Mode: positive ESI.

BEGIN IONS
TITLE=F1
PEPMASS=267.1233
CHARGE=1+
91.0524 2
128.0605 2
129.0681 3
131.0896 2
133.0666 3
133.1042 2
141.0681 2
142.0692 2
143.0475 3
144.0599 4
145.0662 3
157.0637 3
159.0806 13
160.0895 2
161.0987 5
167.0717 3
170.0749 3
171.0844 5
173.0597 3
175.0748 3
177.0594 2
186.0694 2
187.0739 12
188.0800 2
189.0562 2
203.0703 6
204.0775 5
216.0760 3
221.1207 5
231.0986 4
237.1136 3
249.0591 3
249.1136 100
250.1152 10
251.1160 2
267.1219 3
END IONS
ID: C14H19O5+; most likely C14H18O5 as [M+H]+. No structure assigned. Elutes at 130 s.
Peaks: 159.0806 C11H11O+; 203.0703 C12H11O3+ (loss of C2H8O2); 249.1136 C14H17O4+ (loss of H2O); 267.1219 precursor

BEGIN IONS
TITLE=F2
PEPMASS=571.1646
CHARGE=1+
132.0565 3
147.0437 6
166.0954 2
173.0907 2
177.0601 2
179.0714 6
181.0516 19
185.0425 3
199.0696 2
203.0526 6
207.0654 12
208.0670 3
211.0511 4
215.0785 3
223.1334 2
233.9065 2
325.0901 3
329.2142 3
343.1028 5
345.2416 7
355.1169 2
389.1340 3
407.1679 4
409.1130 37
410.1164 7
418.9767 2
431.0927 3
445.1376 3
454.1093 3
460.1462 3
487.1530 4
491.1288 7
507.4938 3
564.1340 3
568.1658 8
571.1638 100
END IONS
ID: Composition C23H32NaO15+; not identified further. Elutes at 114 s.
Peaks: 147.0437 C9H7O2+; 179.0714 C10H11O3+; 181.0516 C9H9O4+; 185.0425 C6H10NaO5+; 203.0526 C6H12NaO6+; 207.0654 C11H11O4+; 215.0785 C6H15O8+; 223.1334 C13H19O3+; 445.1376 C19H25O12+; 571.1638 precursor

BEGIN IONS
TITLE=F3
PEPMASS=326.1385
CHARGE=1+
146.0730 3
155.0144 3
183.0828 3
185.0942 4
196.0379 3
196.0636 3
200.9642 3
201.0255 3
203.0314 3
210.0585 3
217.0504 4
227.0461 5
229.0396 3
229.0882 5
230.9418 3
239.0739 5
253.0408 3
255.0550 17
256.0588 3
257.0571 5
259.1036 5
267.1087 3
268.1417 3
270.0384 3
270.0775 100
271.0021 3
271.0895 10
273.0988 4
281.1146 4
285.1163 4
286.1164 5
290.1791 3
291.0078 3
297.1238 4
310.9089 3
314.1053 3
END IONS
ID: Composition C19H20NO4+; not identified further. Elutes at 371 s.
Peaks: 229.0882 C14H13O3+ (loss of C5H7NO); 270.0775 C15H12NO4+ (loss of C4H8)
Candidates for C19H19NO4 [M+H]+, with the chance of each: Buxifoliadine C, COc1cc2[nH]c3c(O)cccc3c(=O)c2c(O)c1CC=C(C)C (0.14); Glycocitrine-I, CC(C)=CCc1c(O)cc(O)c2c(=O)c3cccc(O)c3n(C)c12 (0.13); Junosine, CC(C)=CCc1c(O)cc2c(c1O)c(=O)c1cccc(O)c1n2C (0.07); none of these (0.66)

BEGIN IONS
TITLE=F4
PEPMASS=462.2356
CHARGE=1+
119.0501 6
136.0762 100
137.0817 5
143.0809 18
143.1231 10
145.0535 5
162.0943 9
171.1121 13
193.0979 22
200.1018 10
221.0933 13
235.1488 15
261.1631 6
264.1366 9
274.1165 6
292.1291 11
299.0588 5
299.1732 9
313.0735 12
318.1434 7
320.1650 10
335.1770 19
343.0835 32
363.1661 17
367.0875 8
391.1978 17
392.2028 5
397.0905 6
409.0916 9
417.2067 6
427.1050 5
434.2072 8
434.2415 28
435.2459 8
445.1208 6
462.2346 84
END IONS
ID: C22H32N5O6+; most likely C22H31N5O6 as [M+H]+. No structure assigned. Class: Carboxylic acids and derivatives. Elutes at 155 s.
Peaks: 119.0501 C8H7O+; 136.0762 C8H10NO+; 193.0979 C10H13N2O2+; 200.1018 C8H14N3O3+; 221.0933 C11H13N2O3+; 235.1488 C18H19+; 274.1165 C9H16N5O5+; 292.1291 C14H18N3O4+; 299.1732 C13H23N4O4+; 335.1770 C21H23N2O2+; 363.1661 C17H23N4O5+ (loss of C5H9NO); 391.1978 C19H27N4O5+ (loss of C3H5NO); 434.2072 C20H28N5O6+ (loss of C2H4); 434.2415 C21H32N5O5+ (loss of CO); 462.2346 precursor

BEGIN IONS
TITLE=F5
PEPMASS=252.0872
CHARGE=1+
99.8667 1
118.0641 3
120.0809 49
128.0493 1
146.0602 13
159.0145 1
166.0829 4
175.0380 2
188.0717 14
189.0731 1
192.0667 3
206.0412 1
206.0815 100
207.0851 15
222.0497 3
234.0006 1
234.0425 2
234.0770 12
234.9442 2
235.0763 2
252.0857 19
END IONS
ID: Composition C12H14NO5+; not identified further. Class: Carboxylic acids and derivatives. Elutes at 118 s.
Peaks: 120.0809 C8H10N+; 146.0602 C9H8NO+; 188.0717 C11H10NO2+ (loss of CH2O2 + H2O); 206.0815 C11H12NO3+ (loss of CH2O2); 234.0770 C12H12NO4+ (loss of H2O); 252.0857 precursor

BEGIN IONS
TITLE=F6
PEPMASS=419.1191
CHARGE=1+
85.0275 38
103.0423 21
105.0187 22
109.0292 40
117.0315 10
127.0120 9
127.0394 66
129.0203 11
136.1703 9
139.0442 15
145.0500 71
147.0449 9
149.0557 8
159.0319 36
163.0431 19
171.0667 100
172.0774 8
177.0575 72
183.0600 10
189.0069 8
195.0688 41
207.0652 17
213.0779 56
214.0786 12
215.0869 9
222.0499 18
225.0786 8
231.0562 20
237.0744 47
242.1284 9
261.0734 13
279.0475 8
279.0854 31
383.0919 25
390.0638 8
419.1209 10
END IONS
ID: C17H23O12+; most likely C17H22O12 as [M+H]+. No structure assigned. Class: Organooxygen compounds. Elutes at 85 s.
Peaks: 85.0275 C4H5O2+; 105.0187 C3H5O4+; 109.0292 C6H5O2+; 127.0394 C6H7O3+; 145.0500 C6H9O4+; 147.0449 C9H7O2+; 171.0667 C8H11O4+; 207.0652 C11H11O4+; 213.0779 C10H13O5+; 237.0744 C12H13O5+; 279.0854 C14H15O6+; 419.1209 precursor
Candidates for C17H22O12 [M+H]+, with the chance of each: COc1cc(OC2OC(COC(=O)CC(=O)O)C(O)C(O)C2O)cc(OC)c1O (in silico) (0.10); COc1cc(OC2OC(COC(=O)CC(=O)O)C(O)C(O)C2O)cc(O)c1OC (in silico) (0.03); none of these (0.87)

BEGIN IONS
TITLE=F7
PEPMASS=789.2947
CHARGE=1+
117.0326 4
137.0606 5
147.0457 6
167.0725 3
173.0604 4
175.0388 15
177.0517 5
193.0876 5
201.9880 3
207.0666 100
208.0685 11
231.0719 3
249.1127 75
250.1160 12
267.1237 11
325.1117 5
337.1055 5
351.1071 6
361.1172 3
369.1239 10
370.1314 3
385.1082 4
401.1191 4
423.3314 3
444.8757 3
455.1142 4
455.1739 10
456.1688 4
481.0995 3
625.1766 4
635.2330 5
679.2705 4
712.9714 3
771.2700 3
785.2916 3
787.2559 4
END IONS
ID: C39H49O17+; most likely C39H48O17 as [M+H]+. No structure assigned. Class: Lignan glycosides. Elutes at 223 s.
Peaks: 117.0326 C8H5O+; 137.0606 C8H9O2+; 147.0457 C9H7O2+; 173.0604 C11H9O2+; 175.0388 C10H7O3+; 193.0876 C11H13O3+; 207.0666 C11H11O4+; 249.1127 C14H17O4+; 267.1237 C14H19O5+; 325.1117 C12H21O10+; 337.1055 C20H17O5+; 351.1071 C17H19O8+; 625.1766 C28H33O16+; 635.2330 C31H39O14+
Candidates for C39H48O17 [M+H]+, with the chance of each: COc1cc(C=CC(=O)OCC2OC(OCC3C(CO)Cc4cc(OC)c(O)c(OC)c4C3c3cc(OC)c(O)c(OC)c3)C(O)C(O)C2O)cc(OC)c1O (0.48); COc1cc(C=CC(=O)OCC2OC(OCC3C(Cc4cc(OC)c(O)c(OC)c4)COC3c3cc(OC)c(O)c(OC)c3)C(O)C(O)C2O)cc(OC)c1O (0.06); COc1cc(C=CC(=O)OCC2OC(OCC3C(OC)Cc4cc(OC)c(O)c(OC)c4C3c3cc(OC)c(O)c(OC)c3)C(O)C(O)C2O)cc(OC)c1O (0.06); none of these (0.40)

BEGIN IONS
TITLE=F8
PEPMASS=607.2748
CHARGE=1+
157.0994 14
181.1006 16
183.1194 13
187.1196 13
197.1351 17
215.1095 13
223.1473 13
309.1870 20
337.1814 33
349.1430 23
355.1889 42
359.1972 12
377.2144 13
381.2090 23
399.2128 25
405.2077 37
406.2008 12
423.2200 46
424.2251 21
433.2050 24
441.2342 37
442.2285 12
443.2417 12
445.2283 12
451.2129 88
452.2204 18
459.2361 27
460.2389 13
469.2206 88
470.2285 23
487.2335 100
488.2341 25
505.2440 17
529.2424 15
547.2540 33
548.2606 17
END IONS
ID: C31H43O12+; most likely C31H42O12 as [M+H]+. No structure assigned. Elutes at 224 s.
Peaks: 181.1006 C14H13+; 223.1473 C17H19+; 309.1870 C21H25O2+; 337.1814 C22H25O3+; 355.1889 C22H27O4+; 377.2144 C25H29O3+; 381.2090 C24H29O4+; 433.2050 C20H33O10+; 441.2342 C19H37O11+; 443.2417 C26H35O6+; 459.2361 C26H35O7+; 469.2206 C27H33O7+; 487.2335 C27H35O8+; 505.2440 C27H37O9+; 529.2424 C29H37O9+ (loss of C2H6O3); 547.2540 C29H39O10+ (loss of C2H4O2)

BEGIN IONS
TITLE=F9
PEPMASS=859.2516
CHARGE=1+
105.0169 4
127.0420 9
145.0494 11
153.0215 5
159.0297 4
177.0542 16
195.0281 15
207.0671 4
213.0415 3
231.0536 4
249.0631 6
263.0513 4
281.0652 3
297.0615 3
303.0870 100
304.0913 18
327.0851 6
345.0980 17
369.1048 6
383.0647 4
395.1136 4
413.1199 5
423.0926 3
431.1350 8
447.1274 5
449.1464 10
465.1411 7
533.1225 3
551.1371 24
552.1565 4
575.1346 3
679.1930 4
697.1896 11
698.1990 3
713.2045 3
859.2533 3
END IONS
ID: C37H47O23+; most likely C37H46O23 as [M+H]+. No structure assigned. Class: Flavonoids. Elutes at 147 s.
Peaks: 145.0494 C6H9O4+; 159.0297 C6H7O5+; 177.0542 C10H9O3+; 195.0281 C9H7O5+; 249.0631 C9H13O8+; 303.0870 C16H15O6+; 327.0851 C18H15O6+; 345.0980 C18H17O7+; 369.1048 C13H21O12+; 395.1136 C22H19O7+; 413.1199 C29H17O3+; 431.1350 C22H23O9+; 449.1464 C22H25O10+; 465.1411 C22H25O11+; 551.1371 C25H27O14+; 697.1896 C27H37O21+; 859.2533 precursor

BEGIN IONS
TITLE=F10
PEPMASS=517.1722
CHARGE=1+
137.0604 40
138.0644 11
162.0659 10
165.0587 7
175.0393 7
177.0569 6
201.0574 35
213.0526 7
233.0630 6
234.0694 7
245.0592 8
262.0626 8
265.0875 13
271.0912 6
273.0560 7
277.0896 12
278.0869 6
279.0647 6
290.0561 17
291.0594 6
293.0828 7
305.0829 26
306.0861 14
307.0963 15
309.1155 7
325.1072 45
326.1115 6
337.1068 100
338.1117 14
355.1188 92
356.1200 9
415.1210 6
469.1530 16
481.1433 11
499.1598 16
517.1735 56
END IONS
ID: Composition C26H29O11+; not identified further. Elutes at 210 s.
Peaks: 137.0604 C8H9O2+; 175.0393 C10H7O3+; 245.0592 C17H9O2+; 265.0875 C17H13O3+; 279.0647 C17H11O4+; 293.0828 C18H13O4+; 305.0829 C19H13O4+; 307.0963 C19H15O4+; 309.1155 C19H17O4+; 325.1072 C19H17O5+; 337.1068 C20H17O5+; 355.1188 C20H19O6+; 469.1530 C25H25O9+ (loss of CH4O2); 499.1598 C26H27O10+ (loss of H2O); 517.1735 precursor

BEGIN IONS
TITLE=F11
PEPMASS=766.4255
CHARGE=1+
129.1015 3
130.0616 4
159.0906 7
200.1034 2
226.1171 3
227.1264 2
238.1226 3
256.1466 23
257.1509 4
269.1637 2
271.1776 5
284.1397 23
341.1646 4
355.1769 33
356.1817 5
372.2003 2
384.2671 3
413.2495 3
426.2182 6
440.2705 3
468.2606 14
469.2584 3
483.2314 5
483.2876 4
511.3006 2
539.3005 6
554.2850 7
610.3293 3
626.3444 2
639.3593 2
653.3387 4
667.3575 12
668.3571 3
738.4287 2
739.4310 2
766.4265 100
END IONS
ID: C38H56N9O8+; most likely C38H55N9O8 as [M+H]+. No structure assigned. Class: Carboxylic acids and derivatives. Elutes at 256 s.
Peaks: 130.0616 C4H8N3O2+; 200.1034 C8H14N3O3+; 238.1226 C16H16NO+; 271.1776 C12H23N4O3+; 639.3593 C32H47N8O6+; 653.3387 C32H45N8O7+; 667.3575 C33H47N8O7+ (loss of C5H9NO); 738.4287 C37H56N9O7+ (loss of CO); 766.4265 precursor

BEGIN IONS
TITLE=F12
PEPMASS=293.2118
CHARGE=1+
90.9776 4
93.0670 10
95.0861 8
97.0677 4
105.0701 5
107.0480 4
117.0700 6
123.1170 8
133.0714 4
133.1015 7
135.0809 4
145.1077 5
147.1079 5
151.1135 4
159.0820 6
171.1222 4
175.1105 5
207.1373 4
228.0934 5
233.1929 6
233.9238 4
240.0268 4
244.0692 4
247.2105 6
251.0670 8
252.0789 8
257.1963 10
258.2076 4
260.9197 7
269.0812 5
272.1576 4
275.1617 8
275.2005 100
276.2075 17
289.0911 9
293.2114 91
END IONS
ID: Composition C18H29O3+; not identified further. Elutes at 386 s.
Peaks: 95.0861 C7H11+; 105.0701 C8H9+; 117.0700 C9H9+; 123.1170 C9H15+; 133.1015 C10H13+; 151.1135 C10H15O+; 159.0820 C11H11O+; 207.1373 C13H19O2+ (loss of C5H10O); 275.2005 C18H27O2+ (loss of H2O); 293.2114 precursor

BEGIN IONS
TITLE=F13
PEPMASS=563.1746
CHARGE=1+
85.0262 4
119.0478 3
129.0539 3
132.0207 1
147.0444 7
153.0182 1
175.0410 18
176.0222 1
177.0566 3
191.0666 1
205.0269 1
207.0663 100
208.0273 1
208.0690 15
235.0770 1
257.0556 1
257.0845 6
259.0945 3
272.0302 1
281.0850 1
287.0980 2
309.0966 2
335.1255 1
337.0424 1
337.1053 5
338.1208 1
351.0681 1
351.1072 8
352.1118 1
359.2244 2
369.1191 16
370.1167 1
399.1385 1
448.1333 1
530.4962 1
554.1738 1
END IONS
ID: C27H31O13+; most likely C27H30O13 as [M+H]+. No structure assigned. Elutes at 202 s.
Peaks: 147.0444 C9H7O2+; 175.0410 C10H7O3+; 207.0663 C11H11O4+; 337.1053 C20H17O5+; 351.1072 C17H19O8+; 369.1191 C17H21O9+

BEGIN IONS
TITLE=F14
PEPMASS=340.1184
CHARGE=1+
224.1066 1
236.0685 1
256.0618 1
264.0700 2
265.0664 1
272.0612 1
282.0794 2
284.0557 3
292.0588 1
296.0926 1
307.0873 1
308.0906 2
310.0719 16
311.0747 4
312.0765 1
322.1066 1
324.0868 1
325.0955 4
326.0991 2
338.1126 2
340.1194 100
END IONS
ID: C19H18NO5+; most likely C19H17NO5 as [M+H]+. No structure assigned. Class: Quinolines and derivatives. Elutes at 351 s.
Peaks: 282.0794 C16H12NO4+ (loss of C3H6O); 284.0557 C15H10NO5+ (loss of C4H8); 292.0588 C17H10NO4+ (loss of C2H8O); 308.0906 C18H14NO4+ (loss of CH4O); 310.0719 C17H12NO5+ (loss of C2H6); 322.1066 C19H16NO4+ (loss of H2O); 324.0868 C18H14NO5+ (loss of CH4)
Candidates for C19H17NO5 [M+H]+, with the chance of each: COc1c(O)ccc2c(=O)c3c(O)cc4c(c3[nH]c12)C=CC(C)(C)O4 (0.20); Citracridone III, Cn1c2c(O)c(O)ccc2c(=O)c2c(O)cc3c(c21)C=CC(C)(C)O3 (0.05); none of these (0.75)

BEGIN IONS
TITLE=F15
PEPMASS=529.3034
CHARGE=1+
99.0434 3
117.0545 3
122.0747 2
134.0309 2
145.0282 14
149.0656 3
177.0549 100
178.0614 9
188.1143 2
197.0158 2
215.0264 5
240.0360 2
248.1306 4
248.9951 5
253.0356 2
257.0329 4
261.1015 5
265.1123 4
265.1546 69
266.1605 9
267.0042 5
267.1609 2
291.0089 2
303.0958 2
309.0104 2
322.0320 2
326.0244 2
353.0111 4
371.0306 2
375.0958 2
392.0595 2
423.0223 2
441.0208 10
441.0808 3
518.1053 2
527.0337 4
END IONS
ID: Composition C28H41N4O6+; not identified further. Class: Cinnamic acids and derivatives. Elutes at 91 s.
Peaks: 145.0282 C9H5O2+; 177.0549 C10H9O3+; 178.0614 C8H8N3O2+; 261.1015 C17H13N2O+; 265.1546 C14H21N2O3+

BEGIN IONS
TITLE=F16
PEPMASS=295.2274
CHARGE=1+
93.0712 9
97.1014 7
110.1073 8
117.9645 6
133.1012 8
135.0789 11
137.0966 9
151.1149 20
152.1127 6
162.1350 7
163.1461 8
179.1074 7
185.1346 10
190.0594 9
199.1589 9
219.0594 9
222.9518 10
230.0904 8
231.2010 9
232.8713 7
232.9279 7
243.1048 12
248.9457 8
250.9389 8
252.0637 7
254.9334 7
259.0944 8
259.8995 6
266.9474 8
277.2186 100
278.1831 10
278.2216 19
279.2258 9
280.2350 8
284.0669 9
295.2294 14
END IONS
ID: Composition C18H31O3+; not identified further. Elutes at 456 s.
Peaks: 93.0712 C7H9+; 97.1014 C7H13+; 133.1012 C10H13+; 137.0966 C9H13O+; 179.1074 C11H15O2+; 277.2186 C18H29O2+ (loss of H2O); 295.2294 precursor
Candidates for C18H30O3 [M+H]+, with the chance of each: 8-(5-hexylfuran-2-yl)octanoic acid, CCCCCCc1ccc(CCCCCCCC(=O)O)o1 (0.24); OPC-8, CCC=CCC1C(=O)CCC1CCCCCCCC(=O)O (0.06); none of these (0.70)

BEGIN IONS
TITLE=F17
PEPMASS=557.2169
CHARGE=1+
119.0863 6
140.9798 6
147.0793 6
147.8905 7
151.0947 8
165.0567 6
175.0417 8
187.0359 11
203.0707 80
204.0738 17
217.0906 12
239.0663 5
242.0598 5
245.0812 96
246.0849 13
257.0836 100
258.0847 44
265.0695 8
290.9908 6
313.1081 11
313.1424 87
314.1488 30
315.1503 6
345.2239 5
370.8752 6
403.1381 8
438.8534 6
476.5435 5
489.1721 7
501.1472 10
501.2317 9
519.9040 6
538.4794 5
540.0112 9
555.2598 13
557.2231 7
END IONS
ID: C33H33O8+; most likely C33H32O8 as [M+H]+. No structure assigned. Class: Coumarins and derivatives. Elutes at 483 s.
Peaks: 119.0863 C9H11+; 203.0707 C12H11O3+; 245.0812 C14H13O4+; 257.0836 C15H13O4+; 265.0695 C13H13O6+; 313.1081 C18H17O5+; 313.1424 C19H21O4+; 345.2239 C25H29O+; 403.1381 C21H23O8+; 489.1721 C32H25O5+ (loss of CH8O3); 501.2317 C31H33O6+ (loss of C2O2); 557.2231 precursor
Candidates for C33H32O8 [M+H]+, with the chance of each: C=CC(C)(C)c1c2c(c(OC3c4c(ccc5ccc(=O)oc45)OC(C)(C)C3O)c3ccc(=O)oc13)C=CC(C)(C)O2 (0.18); none of these (0.82)

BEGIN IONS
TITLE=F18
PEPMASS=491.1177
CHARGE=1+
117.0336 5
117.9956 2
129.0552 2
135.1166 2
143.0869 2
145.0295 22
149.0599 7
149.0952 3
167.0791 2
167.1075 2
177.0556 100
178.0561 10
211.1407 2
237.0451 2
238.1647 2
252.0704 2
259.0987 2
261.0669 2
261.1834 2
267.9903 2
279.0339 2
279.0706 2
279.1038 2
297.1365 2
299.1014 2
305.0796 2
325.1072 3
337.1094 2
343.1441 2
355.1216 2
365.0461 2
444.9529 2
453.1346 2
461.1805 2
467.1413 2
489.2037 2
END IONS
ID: Composition C23H23O12+; not identified further. Class: Cinnamic acids and derivatives. Elutes at 199 s.
Peaks: 117.0336 C8H5O+; 145.0295 C9H5O2+; 149.0599 C9H9O2+; 177.0556 C10H9O3+

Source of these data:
Sample origin: Citrus sinensis
Acquired on: maXis 4G
Study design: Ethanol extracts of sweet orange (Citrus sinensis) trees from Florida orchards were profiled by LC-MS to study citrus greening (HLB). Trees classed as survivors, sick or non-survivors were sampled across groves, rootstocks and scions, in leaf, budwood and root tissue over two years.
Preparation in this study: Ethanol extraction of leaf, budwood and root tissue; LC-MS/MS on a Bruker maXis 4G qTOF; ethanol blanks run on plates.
Setting: orchard grove
Disease rating: 1
Strain: Hamlin scion
Genotype: rootstock Swingle
Extract: ethanol
Material: Budwood
Data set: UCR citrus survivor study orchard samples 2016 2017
